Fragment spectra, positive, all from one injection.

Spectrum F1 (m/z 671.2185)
97.0286 = 17 C5H5O2+; 127.0390 = 100 C6H7O3+; 167.0339 = 19 C8H7O4+; 177.0545 = 20 C10H9O3+; 219.0652 = 11 C12H11O4+; 245.0807 = 10 C14H13O4+; 251.0912 = 41 C13H15O5+; 273.0755 = 11 C15H13O5+; 289.0909 = 7 C12H17O8+; 291.0858 = 14 C15H15O6+
Interpretation: Formula only (level 4): C30H38O17, [M+H]+. RT = 4.1 min

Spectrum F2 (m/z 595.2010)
85.0286 = 2; 185.0416 = 4 C6H10NaO5+; 271.0938 = 10 C14H16NaO4+; 287.0543 = 12; 391.1378 = 2; 433.1466 = 73 C20H26NaO9+; 595.1994 = 100 precursor
Interpretation: Likely formula C26H36O14 ([M+Na]+, ion C26H36NaO14+). RT = 4.2 min

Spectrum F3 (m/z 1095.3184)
175.0384 = 6 C10H7O3+; 207.0651 = 100 C11H11O4+; 287.0550 = 29 C15H11O6+; 336.2441 = 2; 351.1058 = 8; 369.1178 = 10 C17H21O9+; 655.1663 = 4
Interpretation: Likely formula C49H58O28 ([M+H]+, ion C49H59O28+). Class: Flavonoids. RT = 4.5 min

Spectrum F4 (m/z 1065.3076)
97.0288 = 2; 145.0284 = 4 C9H5O2+; 177.0545 = 100 C10H9O3+; 287.0549 = 33 C15H11O6+; 321.0979 = 9 C16H17O7+; 339.1072 = 12 C16H19O8+; 625.1566 = 4 C31H29O14+
Interpretation: Likely formula C48H56O27 ([M+H]+, ion C48H57O27+). Class: Flavonoids. RT = 4.5 min

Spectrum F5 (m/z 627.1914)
97.0288 = 26 C5H5O2+; 127.0390 = 100 C6H7O3+; 167.0338 = 36 C8H7O4+; 175.0388 = 7 C10H7O3+; 207.0651 = 72 C11H11O4+; 257.0810 = 4; 275.0912 = 24 C15H15O5+; 289.0922 = 6 C12H17O8+; 303.0858 = 5 C16H15O6+; 321.0967 = 16 C16H17O7+
Interpretation: The ion is C28H35O16+. RT = 4.6 min

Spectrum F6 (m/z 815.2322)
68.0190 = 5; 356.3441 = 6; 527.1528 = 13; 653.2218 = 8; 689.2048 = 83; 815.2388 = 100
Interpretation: No annotation. RT = 4.6 min

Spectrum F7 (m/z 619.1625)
97.0288 = 9 C5H5O2+; 149.0960 = 3 C10H13O+; 179.0693 = 3; 189.1270 = 3 C13H17O+; 197.0806 = 4 C10H13O4+; 207.1374 = 17 C13H19O2+; 319.1013 = 4; 381.1129 = 4 C25H17O4+; 493.1318 = 65 C21H26NaO12+; 619.1609 = 100 precursor
Interpretation: Likely formula C27H32O15 ([M+Na]+, ion C27H32NaO15+). Class: Cinnamic acids and derivatives. RT = 4.6 min.
Chance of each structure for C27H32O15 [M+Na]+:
COc1cc(C=CC(=O)OCC2(O)COC(OCC3OC(Oc4c(C)occc4=O)C(O)C(O)C3O)C2O)ccc1O (26%)
something else (74%)

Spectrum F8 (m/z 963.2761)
85.0291 = 2; 97.0288 = 8 C5H5O2+; 167.0337 = 11 C8H7O4+; 175.0388 = 5 C10H7O3+; 207.0651 = 44 C11H11O4+; 275.0915 = 7 C15H15O5+; 303.0863 = 3; 317.0654 = 100 C16H13O7+; 321.0966 = 7 C16H17O7+
Interpretation: The ion is C44H51O24+. RT = 4.8 min

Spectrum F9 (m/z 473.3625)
97.0652 = 50 C6H9O+; 159.1168 = 25 C12H15+; 173.1325 = 26 C13H17+; 175.1479 = 30 C13H19+; 189.1638 = 26 C14H21+; 199.1472 = 24; 397.3109 = 43 C27H41O2+ loss of C3H8O2; 437.3425 = 32 C30H45O2+ loss of 2 H2O; 455.3521 = 100 C30H47O3+ loss of H2O; 473.3629 = 74 precursor
Interpretation: The ion is C30H49O4+. RT = 5.0 min

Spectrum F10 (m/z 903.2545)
97.0287 = 12 C5H5O2+; 167.0339 = 17 C8H7O4+; 177.0545 = 56 C10H9O3+; 207.0653 = 5 C11H11O4+; 245.0802 = 7 C14H13O4+; 287.0548 = 100 C15H11O6+; 291.0862 = 14 C15H15O6+; 336.3077 = 6; 336.3434 = 3; 746.0490 = 5
Interpretation: Likely formula C42H46O22 ([M+H]+, ion C42H47O22+). RT = 5.0 min.
Chance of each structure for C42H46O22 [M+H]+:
COc1cc(C=CC(=O)OCC2(O)COC(OC3C(Oc4c(-c5ccc(O)cc5)oc5cc(O)cc(O)c5c4=O)OC(COC4OC(C)C(O)C(O)C4O)C(O)C3O)C2O)ccc1O (in silico) (21%)
something else (79%)

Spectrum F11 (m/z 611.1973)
97.0288 = 16 C5H5O2+; 127.0391 = 100 C6H7O3+; 167.0337 = 22 C8H7O4+; 191.0702 = 72 C11H11O3+; 231.1023 = 3; 241.0849 = 3; 259.0960 = 11 C15H15O4+; 287.0922 = 3; 289.0915 = 6 C12H17O8+; 305.1019 = 13 C16H17O6+
Interpretation: The ion is C28H35O15+. RT = 5.0 min

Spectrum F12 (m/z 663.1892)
97.0287 = 3; 167.0337 = 4 C8H7O4+; 177.0547 = 14 C10H9O3+; 193.0491 = 13 C10H9O4+; 245.0799 = 3; 291.0843 = 3; 375.1054 = 10 C17H20NaO8+; 519.1452 = 3; 537.1576 = 86 C23H30NaO13+; 663.1887 = 100 precursor
Interpretation: Likely formula C29H36O16 ([M+Na]+, ion C29H36NaO16+). Class: Cinnamic acids and derivatives. RT = 5.1 min

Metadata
Organism or sample type: Psorothamnus spinosus
MS platform: Orbitrap Fusion
Setting: botanical garden, adult live plants
Data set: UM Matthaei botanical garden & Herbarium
